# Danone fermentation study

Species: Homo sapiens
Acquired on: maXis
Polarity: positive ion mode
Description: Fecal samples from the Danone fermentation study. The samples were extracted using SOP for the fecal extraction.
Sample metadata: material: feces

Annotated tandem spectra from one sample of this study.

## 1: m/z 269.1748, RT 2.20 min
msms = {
    269.1753: (100, "C15H25O4+ (precursor)"),
    233.1534: (17, "C15H21O2+ (2 H2O lost)"),
    251.1645: (14, "C15H23O3+ (H2O lost)"),
    193.1217: (9, "C12H17O2+ (C3H8O2 lost)"),
    215.1410: 6,
    173.1327: (5, "C13H17+ (C2H8O4 lost)"),
    195.0476: 5,
    151.1117: (5, "C10H15O+ (C5H10O3 lost)"),
    179.1089: 5,
    191.1436: (4, "C13H19O+ (C2H6O3 lost)")
}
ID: Ion C15H25O4+, likely [M+H]+ of C15H24O4; structure open.
Candidates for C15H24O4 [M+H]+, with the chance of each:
Deoxydihydro-artemisinin, CC1CCC2C(C)C(O)OC3OC4(C)CCC1C32O4, p=0.10
CC1CCC2C(C)COC3OC4(C)CCC1C32OO4, p=0.03
not listed, p=0.87

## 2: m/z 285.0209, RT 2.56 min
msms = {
    156.0115: (100, "C6H6NO2S+ (C4H4ClN3 lost)"),
    285.0202: (60, "C10H10ClN4O2S+ (precursor)"),
    92.0488: (15, "C6H6N+ (C4H4ClN3O2S lost)"),
    108.0438: (14, "C6H6NO+ (C4H4ClN3OS lost)"),
    157.0151: 8,
    158.0075: 4,
    130.0172: (4, "C4H5ClN3+ (C6H5NO2S lost)"),
    283.1494: 3
}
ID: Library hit: Sulfachloropyridazine; C10H9ClN4O2S; [M+H]+; Nc1ccc(S(=O)(=O)Nc2ccc(Cl)nn2)cc1. Alternative with the same formula: Sulfaclozine (Nc1ccc(S(=O)(=O)Nc2cncc(Cl)n2)cc1).

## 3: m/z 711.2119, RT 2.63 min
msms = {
    711.2095: (100, "C30H40NaO18+ (precursor)"),
    549.1570: (34, "C24H30NaO13+ (C6H10O5 lost)"),
    365.1355: (10, "C20H22NaO5+"),
    366.1417: (10, "C29H18+•"),
    353.0894: 10,
    550.1650: (8, "C24H31NaO13+•"),
    696.1949: 8,
    296.1619: (7, "C16H24O5+•"),
    447.6706: 6,
    542.1361: 6
}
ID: Composition C30H40NaO18+; not identified further.
Candidates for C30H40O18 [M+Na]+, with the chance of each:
C=CC1C(OC2OC(CO)C(O)C(O)C2O)OC=C(C(=O)O)C1CCOC(=O)c1ccc(OC2OC(CO)C(O)C(O)C2O)c(OC)c1, p=0.10
not listed, p=0.90

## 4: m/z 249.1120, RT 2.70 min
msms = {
    249.1122: (100, "C14H17O4+ (precursor)"),
    187.0758: (10, "C12H11O2+ (C2H6O2 lost)"),
    204.0745: 8,
    159.0826: 6,
    231.1019: (6, "C14H15O3+ (H2O lost)"),
    141.0692: (5, "C11H9+ (C3H8O4 lost)"),
    131.0841: 5,
    171.0805: (4, "C12H11O+ (C2H6O3 lost)"),
    175.0751: (3, "C11H11O2+ (C3H6O2 lost)"),
    216.0773: (3, "C13H12O3+•")
}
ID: Composition C14H17O4+; not identified further.

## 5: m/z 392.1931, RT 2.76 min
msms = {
    260.1500: (100, "C13H18N5O+ (C5H8O4 lost)"),
    392.1914: (39, "C18H26N5O5+ (precursor)"),
    261.1532: 13,
    160.0623: (12, "C7H6N5+"),
    172.0598: (10, "C7H10NO4+"),
    173.0626: 5,
    189.0662: (4, "C10H9N2O2+"),
    219.1036: 4,
    279.1157: 4,
    161.0596: 3
}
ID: Ion C18H26N5O5+, likely [M+H]+ of C18H25N5O5; structure open. Likely class: Purine nucleosides.
Candidates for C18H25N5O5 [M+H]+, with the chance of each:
CCCCCC(O)c1cnc2c3ncn(C4OC(CO)C(O)C4O)c3ncn12 (in silico), p=0.19
CCCCCC(O)C#Cc1nc(N)c2ncn(C3OC(CO)C(O)C3O)c2n1, p=0.12
not listed, p=0.69

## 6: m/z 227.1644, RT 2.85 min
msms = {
    209.1539: (100, "C13H21O2+ (H2O lost)"),
    227.1647: (61, "C13H23O3+ (precursor)"),
    127.1119: (33, "C8H15O+ (C5H8O2 lost)"),
    151.1122: (24, "C10H15O+ (C3H8O2 lost)"),
    191.1437: (17, "C13H19O+ (2 H2O lost)"),
    210.1574: 13,
    123.0818: 12,
    125.0954: (12, "C8H13O+ (C5H10O2 lost)"),
    109.1001: 12,
    133.1015: (10, "C10H13+ (C3H10O3 lost)")
}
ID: Composition C13H23O3+; not identified further.

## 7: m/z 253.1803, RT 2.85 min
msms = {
    253.1788: (100, "C15H25O3+ (precursor)"),
    235.1695: (69, "C15H23O2+ (H2O lost)"),
    177.1273: (61, "C12H17O+ (C3H8O2 lost)"),
    217.1584: (17, "C15H21O+ (2 H2O lost)"),
    147.1172: (11, "C11H15+ (C4H10O3 lost)"),
    175.1091: 11,
    178.1273: 10,
    189.1252: 10,
    236.1698: 10,
    175.1504: 9
}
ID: Composition C15H25O3+; not identified further.

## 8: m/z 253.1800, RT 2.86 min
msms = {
    253.1789: (100, "C15H25O3+ (precursor)"),
    235.1702: (93, "C15H23O2+ (H2O lost)"),
    177.1299: 49,
    217.1581: (21, "C15H21O+ (2 H2O lost)"),
    236.1771: (14, "C15H24O2+•"),
    81.0687: 13,
    178.1313: 13,
    165.0918: (11, "C10H13O2+ (C5H12O lost)"),
    205.1566: 11,
    111.0801: (9, "C7H11O+ (C8H14O2 lost)")
}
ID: Composition C15H25O3+; not identified further.

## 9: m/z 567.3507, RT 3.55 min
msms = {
    567.3507: (100, "C27H47N6O7+ (precursor)"),
    355.1984: (23, "C16H27N4O5+"),
    242.1143: (16, "C10H16N3O4+"),
    454.2693: (10, "C26H36N3O4+ (CH11N3O3 lost)"),
    327.2065: (9, "C20H27N2O2+"),
    539.3503: 8,
    565.3730: 6,
    167.0818: (6, "C8H11N2O2+"),
    426.2747: (5, "C25H36N3O3+ (C2H11N3O4 lost)"),
    224.0992: (5, "C5H14N5O5+")
}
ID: Ion C27H47N6O7+, likely [M+H]+ of C27H46N6O7; structure open. Likely class: Carboxylic acids and derivatives.
Candidates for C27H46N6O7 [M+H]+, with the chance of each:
Cyclo(glycylleucylvalylleucylprolylseryl), CC(C)CC1N=C(O)C(C(C)C)N=C(O)C(CC(C)C)N=C(O)CN=C(O)C(CO)N=C(O)C2CCCN2C1=O, p=0.09
CCC(C)C1NC(=O)CNC(=O)C(CO)NC(=O)C2CCCN2C(=O)C(C(C)CC)NC(=O)C(C(C)C)NC1=O (in silico), p=0.06
not listed, p=0.85

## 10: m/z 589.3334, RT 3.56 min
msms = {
    589.3322: (100, "C27H46N6NaO7+ (precursor)"),
    343.1649: (82, "C19H23N2O4+"),
    344.1747: 27,
    337.1101: 13,
    571.3291: 8,
    466.2347: 8,
    345.1814: (7, "C19H25N2O4+"),
    561.3485: 7,
    273.1616: 5,
    366.1428: 5
}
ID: Ion C27H46N6NaO7+, likely [M+Na]+ of C27H46N6O7; structure open. This ion alone may not settle the call.

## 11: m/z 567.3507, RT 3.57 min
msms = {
    567.3515: (100, "C27H47N6O7+ (precursor)"),
    355.1970: (24, "C16H27N4O5+"),
    242.1139: (19, "C10H16N3O4+"),
    327.2043: 16,
    224.1049: 13,
    454.2695: (9, "C26H36N3O4+ (CH11N3O3 lost)"),
    539.3532: (8, "C26H47N6O6+ (CO lost)"),
    426.2709: (5, "C20H36N5O5+ (C7H11NO2 lost)"),
    356.2017: 5,
    167.0831: 5
}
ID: Ion C27H47N6O7+, likely [M+H]+ of C27H46N6O7; structure open.
Candidates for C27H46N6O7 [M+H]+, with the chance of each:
Cyclo(glycylleucylvalylleucylprolylseryl), CC(C)CC1N=C(O)C(C(C)C)N=C(O)C(CC(C)C)N=C(O)CN=C(O)C(CO)N=C(O)C2CCCN2C1=O, p=0.09
CCC(C)C1NC(=O)CNC(=O)C(CO)NC(=O)C2CCCN2C(=O)C(C(C)CC)NC(=O)C(C(C)C)NC1=O (in silico), p=0.06
not listed, p=0.85

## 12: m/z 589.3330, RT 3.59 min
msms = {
    589.3315: (100, "C27H46N6NaO7+ (precursor)"),
    343.1643: (14, "C19H23N2O4+"),
    344.1690: 7,
    561.3386: (6, "C26H46N6NaO6+ (CO lost)"),
    337.1074: 5,
    303.1474: 5,
    571.3098: 3,
    559.3259: 3,
    233.0737: (3, "C6H14N2NaO6+"),
    515.3291: 2
}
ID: Ion C27H46N6NaO7+, likely [M+Na]+ of C27H46N6O7; structure open. This ion alone may not settle the call.

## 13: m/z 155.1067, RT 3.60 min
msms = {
    155.1073: (100, "C9H15O2+ (precursor)"),
    95.0854: (58, "C7H11+ (C2H4O2 lost)"),
    109.1021: (42, "C8H13+ (CH2O2 lost)"),
    137.0959: (26, "C9H13O+ (H2O lost)"),
    85.0284: (13, "C4H5O2+ (C5H10 lost)"),
    113.9694: 11,
    119.0864: (11, "C9H11+ (2 H2O lost)"),
    145.0651: 10,
    142.0508: 9,
    99.0803: (9, "C6H11O+ (C3H4O lost)")
}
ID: Composition C9H15O2+; not identified further.
Candidates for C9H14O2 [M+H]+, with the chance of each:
Octahydrocoumarin, trans-(-)-, O=C1CCC2CCCCC2O1, p=0.11
Boschnialactone, CC1CCC2CC(=O)OCC12, p=0.04
5-cyclopentyloxolan-2-one, O=C1CCC(C2CCCC2)O1, p=0.04
not listed, p=0.81

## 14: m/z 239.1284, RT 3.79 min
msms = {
    163.0750: (100, "C10H11O2+ (C3H8O2 lost)"),
    105.0331: (30, "C7H5O+ (C6H14O3 lost)"),
    164.0784: 13,
    106.0352: 3
}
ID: Ion C13H19O4+, likely [M+H]+ of C13H18O4; structure open.
Candidates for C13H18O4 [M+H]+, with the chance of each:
1-(2-hydroxypropoxy)propan-2-yl benzoate, CC(O)COCC(C)OC(=O)c1ccccc1, p=0.30
3-(3-hydroxypropoxy)propyl benzoate, O=C(OCCCOCCCO)c1ccccc1, p=0.12
2-(2-hydroxypropoxy)propyl benzoate, CC(O)COC(C)COC(=O)c1ccccc1, p=0.06
1-(1-hydroxypropan-2-yloxy)propan-2-yl benzoate, CC(CO)OCC(C)OC(=O)c1ccccc1, p=0.06
2-(1-hydroxypropan-2-yloxy)propyl benzoate, CC(CO)OC(C)COC(=O)c1ccccc1, p=0.03
not listed, p=0.43

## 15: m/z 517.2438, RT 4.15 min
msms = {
    517.2440: (100, "C28H37O9+ (precursor)"),
    439.2125: (61, "C26H31O6+ (C2H6O3 lost)"),
    245.1173: (37, "C15H17O3+"),
    421.2006: (27, "C26H29O5+ (C2H8O4 lost)"),
    397.2002: (26, "C24H29O5+ (C4H8O4 lost)"),
    457.2225: (25, "C26H33O7+ (C2H4O2 lost)"),
    379.1915: (24, "C24H27O4+ (C4H10O5 lost)"),
    415.2106: (20, "C24H31O6+ (C4H6O3 lost)"),
    351.1969: (16, "C23H27O3+ (C5H10O6 lost)"),
    185.0955: (15, "C13H13O+")
}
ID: Ion C28H37O9+, likely [M+H]+ of C28H36O9; structure open.

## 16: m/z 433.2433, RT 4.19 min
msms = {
    227.1279: (100, "C12H19O4+"),
    415.2334: (94, "C21H35O8+ (H2O lost)"),
    245.1390: (78, "C12H21O5+ (C9H16O4 lost)"),
    189.1131: (40, "C9H17O4+"),
    397.2226: (37, "C21H33O7+ (2 H2O lost)"),
    125.0957: (23, "C8H13O+"),
    228.1304: 20,
    416.2366: 18,
    97.1007: (12, "C7H13+"),
    171.1030: 11
}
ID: Tentative composition C21H37O9+.

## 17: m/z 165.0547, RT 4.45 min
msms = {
    165.0542: (100, "C9H9O3+ (precursor)"),
    121.0283: (39, "C7H5O2+ (C2H4O lost)"),
    124.0844: 11,
    100.9888: 4,
    105.0330: (4, "C7H5O+ (C2H4O2 lost)"),
    122.0315: 4,
    163.0285: 3,
    84.9524: 3
}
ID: Composition C9H9O3+; not identified further.

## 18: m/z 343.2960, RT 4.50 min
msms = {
    240.2323: (100, "C15H30NO+ (C4H9NO2 lost)"),
    163.0749: (14, "C10H11O2+ (C9H28N2O lost)"),
    241.2356: 14,
    343.2957: (11, "C19H39N2O3+ (precursor)"),
    105.0338: 3,
    164.0827: 3
}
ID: Composition C19H39N2O3+; not identified further. Likely class: Carboxylic acids and derivatives.

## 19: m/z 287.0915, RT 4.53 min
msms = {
    287.0921: (100, "C16H15O5+ (precursor)"),
    153.0185: (62, "C7H5O4+ (C9H10O lost)"),
    161.0592: (40, "C10H9O2+ (C6H6O3 lost)"),
    133.0634: 10,
    154.0214: 7,
    162.0667: 3,
    203.0599: 2,
    118.0404: 2,
    89.9374: 2,
    266.0414: 2
}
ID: [M+H]+ of isosakuranetin (C16H14O5); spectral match. c1cc(C2CC(=O)c3c(O)cc(O)cc3O2)ccc1OC

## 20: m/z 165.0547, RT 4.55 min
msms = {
    165.0557: (100, "C9H9O3+ (precursor)"),
    121.0292: (76, "C7H5O2+ (C2H4O lost)"),
    105.0313: 14,
    131.0060: 11,
    153.1767: 9,
    149.0408: 7,
    118.9998: 6,
    130.0804: 6,
    84.0421: 6
}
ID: Composition C9H9O3+; not identified further.

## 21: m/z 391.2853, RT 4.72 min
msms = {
    355.2619: (100, "C24H35O2+ (2 H2O lost)"),
    373.2737: (83, "C24H37O3+ (H2O lost)"),
    327.2692: (42, "C23H35O+ (CH2O2 + H2O lost)"),
    374.2758: 35,
    391.2821: (34, "C24H39O4+ (precursor)"),
    309.2559: 29,
    337.2545: 25,
    215.1788: (20, "C16H23+ (C8H16O4 lost)"),
    201.1637: (17, "C15H21+ (C9H18O4 lost)"),
    147.1164: (17, "C11H15+")
}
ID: C24H38O4, [M+H]+: 12-Ketolithocholic acid or an isomer (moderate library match). CC(CCC(=O)O)C1CCC2C3CCC4CC(O)CCC4(C)C3CC(=O)C12C

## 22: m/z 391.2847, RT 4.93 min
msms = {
    373.2739: (100, "C24H37O3+ (H2O lost)"),
    355.2635: (86, "C24H35O2+ (2 H2O lost)"),
    309.2580: (60, "C23H33+ (CH6O4 lost)"),
    374.2775: 26,
    391.2849: (26, "C24H39O4+ (precursor)"),
    356.2665: 22,
    337.2538: (22, "C24H33O+ (3 H2O lost)"),
    145.1016: (19, "C11H13+"),
    310.2613: 15,
    199.1486: (8, "C15H19+ (C9H20O4 lost)")
}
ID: 12-Ketolithocholic acid, C24H38O4, [M+H]+, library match (level 2). SMILES C12(C)CCC(O)CC1CCC1C2CC(=O)C2(C)C(C(C)CCC(=O)O)CCC12

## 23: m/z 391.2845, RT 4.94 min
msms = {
    373.2744: (100, "C24H37O3+ (H2O lost)"),
    355.2634: (88, "C24H35O2+ (2 H2O lost)"),
    309.2581: (67, "C23H33+ (CH6O4 lost)"),
    391.2852: (27, "C24H39O4+ (precursor)"),
    356.2664: 24,
    374.2780: 24,
    337.2527: (21, "C24H33O+ (3 H2O lost)"),
    145.1010: (19, "C11H13+"),
    310.2605: 15,
    215.1799: (10, "C16H23+ (C8H16O4 lost)")
}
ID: 12-Ketolithocholic acid, C24H38O4, [M+H]+, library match (level 2). SMILES CC(CCC(=O)O)C1CCC2C3CCC4CC(O)CCC4(C)C3CC(=O)C12C

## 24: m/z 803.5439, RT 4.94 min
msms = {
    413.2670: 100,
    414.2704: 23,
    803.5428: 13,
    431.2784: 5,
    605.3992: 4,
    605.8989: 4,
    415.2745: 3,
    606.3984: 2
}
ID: Composition C48H76NaO8+; not identified further.

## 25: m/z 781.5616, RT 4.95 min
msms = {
    391.2841: (100, "C24H39O4+"),
    373.2753: (50, "C24H37O3+"),
    355.2643: (45, "C24H35O2+"),
    309.2583: (32, "C23H33+"),
    392.2879: 25,
    374.2788: 14,
    356.2681: 12,
    337.2510: 11,
    310.2599: 7,
    145.1004: (4, "C11H13+")
}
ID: Composition C48H77O8+; not identified further. Likely class: Steroids and steroid derivatives.

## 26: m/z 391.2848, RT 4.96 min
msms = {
    373.2743: (100, "C24H37O3+ (H2O lost)"),
    355.2639: (81, "C24H35O2+ (2 H2O lost)"),
    309.2581: (51, "C23H33+ (CH6O4 lost)"),
    391.2846: (28, "C24H39O4+ (precursor)"),
    356.2679: 23,
    374.2762: 22,
    337.2519: (20, "C24H33O+ (3 H2O lost)"),
    145.1011: (16, "C11H13+"),
    310.2612: 14,
    215.1794: (7, "C16H23+ (C8H16O4 lost)")
}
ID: C24H38O4, seen as [M+H]+. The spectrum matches 12-Ketolithocholic acid, CC(CCC(=O)O)C1CCC2C3CCC4CC(O)CCC4(C)C3CC(=O)C12C (MSI level 2).

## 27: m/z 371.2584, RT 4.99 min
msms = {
    371.2577: (100, "C24H35O3+ (precursor)"),
    325.2524: (75, "C23H33O+ (CH2O2 lost)"),
    353.2480: (31, "C24H33O2+ (H2O lost)"),
    147.1181: 24,
    326.2547: 22,
    145.1012: (18, "C11H13+"),
    199.1469: 15,
    213.1645: (11, "C16H21+ (C8H14O3 lost)"),
    165.1269: (8, "C11H17O+"),
    159.1164: (8, "C12H15+")
}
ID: Composition C24H35O3+; not identified further.
Candidates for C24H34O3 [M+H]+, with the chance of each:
CC(CCC(=O)O)C1CCC2C3C=CC4C=CCCC4(C)C3CC(=O)C12C (in silico), p=0.10
3-Oxo-5beta-chola-8(14),11-dien-24-oic Acid, CC(CCC(=O)O)C1CCC2=C3CCC4CC(=O)CCC4(C)C3C=CC21C, p=0.04
not listed, p=0.86

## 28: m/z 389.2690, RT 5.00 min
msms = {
    371.2586: (100, "C24H35O3+ (H2O lost)"),
    325.2532: (38, "C23H33O+ (CH2O2 + H2O lost)"),
    372.2610: 24,
    353.2480: (17, "C24H33O2+ (2 H2O lost)"),
    147.1168: (14, "C11H15+"),
    326.2556: 11,
    389.2687: (10, "C24H37O4+ (precursor)"),
    145.1014: (7, "C11H13+"),
    373.2675: 6,
    307.2417: (6, "C23H31+ (CH6O4 lost)")
}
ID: Composition C24H37O4+; not identified further. Possibly formed in the source.

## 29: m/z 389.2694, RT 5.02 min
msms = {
    371.2586: (100, "C24H35O3+ (H2O lost)"),
    325.2523: (37, "C23H33O+ (CH2O2 + H2O lost)"),
    372.2626: 22,
    353.2485: (17, "C24H33O2+ (2 H2O lost)"),
    147.1168: (12, "C11H15+"),
    389.2688: (10, "C24H37O4+ (precursor)"),
    373.2706: 8,
    145.1009: (7, "C11H13+"),
    326.2559: 7,
    199.1489: (6, "C15H19+ (C9H18O4 lost)")
}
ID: Composition C24H37O4+; not identified further. Possibly formed in the source.

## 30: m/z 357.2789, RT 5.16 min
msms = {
    357.2788: 100,
    275.2009: (13, "C18H27O2+ (C6H10 lost)"),
    163.0752: (11, "C10H11O2+ (C14H26 lost)"),
    147.1173: (9, "C11H15+"),
    179.0695: 9,
    133.1021: (8, "C10H13+"),
    119.0856: (8, "C9H11+"),
    95.0846: (8, "C7H11+"),
    215.1811: 8,
    161.1332: (7, "C12H17+ (C12H20O2 lost)")
}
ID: Composition C24H37O2+; not identified further.

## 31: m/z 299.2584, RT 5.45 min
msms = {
    299.2571: (100, "C18H35O3+ (precursor)"),
    263.2380: (47, "C18H31O+ (2 H2O lost)"),
    282.2787: 42,
    281.2477: (34, "C18H33O2+ (H2O lost)"),
    155.1435: (29, "C10H19O+ (C8H16O2 lost)"),
    123.1161: (29, "C9H15+ (C9H20O3 lost)"),
    111.1166: (28, "C8H15+ (C10H20O3 lost)"),
    97.1013: (24, "C7H13+"),
    141.1268: (21, "C9H17O+ (C9H18O2 lost)"),
    137.1351: 21
}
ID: Composition C18H35O3+; not identified further.

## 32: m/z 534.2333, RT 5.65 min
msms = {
    149.0594: (100, "C9H9O2+"),
    307.1194: (29, "C19H17NO3+•"),
    193.0884: (19, "C14H11N+•"),
    351.1436: (9, "C18H23O7+ (C9H13NO3 lost)"),
    105.0341: (9, "C7H5O+"),
    150.0628: 9,
    308.1199: 5,
    113.0574: 4,
    133.0837: 3,
    531.3175: 3
}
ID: Composition C27H36NO10+; not identified further.

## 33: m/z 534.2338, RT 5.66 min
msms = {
    149.0598: (100, "C9H9O2+"),
    307.1174: (31, "C16H19O6+"),
    193.0856: (20, "C11H13O3+"),
    150.0622: 9,
    308.1223: 8,
    105.0326: (7, "C7H5O+"),
    534.2341: (4, "C27H36NO10+ (precursor)"),
    194.0868: 4,
    351.1364: 4
}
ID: Ion C27H36NO10+, likely [M+NH4]+ of C27H32O10; structure open.
Candidates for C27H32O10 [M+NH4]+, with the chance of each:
O=C(CCCC(=O)OCCOCCOC(=O)c1ccccc1)OCCOCCOC(=O)c1ccccc1 (in silico), p=0.20
not listed, p=0.80

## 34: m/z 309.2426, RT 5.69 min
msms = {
    95.0853: (100, "C7H11+"),
    81.0703: (64, "C6H9+"),
    109.1018: (45, "C8H13+"),
    121.1020: (44, "C9H13+ (C10H20O3 lost)"),
    135.1163: (39, "C10H15+ (C9H18O3 lost)"),
    93.0687: 37,
    107.0852: (25, "C8H11+"),
    149.1320: (25, "C11H17+ (C8H16O3 lost)"),
    79.0546: (19, "C6H7+"),
    249.2241: 19
}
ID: Composition C19H33O3+; not identified further.

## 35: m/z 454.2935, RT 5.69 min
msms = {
    313.2742: (100, "C19H37O3+ (C2H8NO4P lost)"),
    454.2879: (38, "C21H45NO7P+ (precursor)"),
    314.2783: 19,
    436.2861: 16,
    283.2840: 5,
    393.2356: 5,
    282.2726: 4,
    124.0133: 4,
    452.2402: 4,
    452.3506: 4
}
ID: Level 3: LPE 16:0 | C21H44NO7P | [M+H]+.

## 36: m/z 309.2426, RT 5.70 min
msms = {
    95.0848: (100, "C7H11+"),
    309.2408: (69, "C19H33O3+ (precursor)"),
    81.0683: 63,
    109.1008: (47, "C8H13+"),
    135.1173: (41, "C10H15+ (C9H18O3 lost)"),
    107.0866: 39,
    121.1018: (39, "C9H13+ (C10H20O3 lost)"),
    93.0696: (35, "C7H9+"),
    79.0546: (19, "C6H7+"),
    307.0959: 19
}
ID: Composition C19H33O3+; not identified further.

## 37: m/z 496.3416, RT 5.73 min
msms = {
    496.3393: (100, "C24H51NO7P+ (precursor)"),
    184.0728: (39, "C5H15NO4P+"),
    104.1071: (20, "C5H14NO+"),
    478.3285: (6, "C24H49NO6P+ (H2O lost)"),
    124.9996: (5, "C2H6O4P+"),
    479.3439: 3,
    185.0763: 2,
    86.0965: (2, "C5H12N+"),
    184.0449: 2,
    258.1118: 1
}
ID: [M+H]+ of LPC 16:0, C24H50NO7P (rule-based lipid annotation).

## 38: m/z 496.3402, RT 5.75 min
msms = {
    496.3401: (100, "C24H51NO7P+ (precursor)"),
    184.0738: (53, "C5H15NO4P+"),
    104.1070: (25, "C5H14NO+"),
    478.3315: 5,
    313.2740: (4, "C19H37O3+ (C5H14NO4P lost)"),
    185.0751: 3,
    125.0011: 3,
    86.0964: (3, "C5H12N+"),
    258.1121: 2,
    105.1083: 2
}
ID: lysophosphatidylcholine; LPC 16:0; C24H50NO7P; [M+H]+.
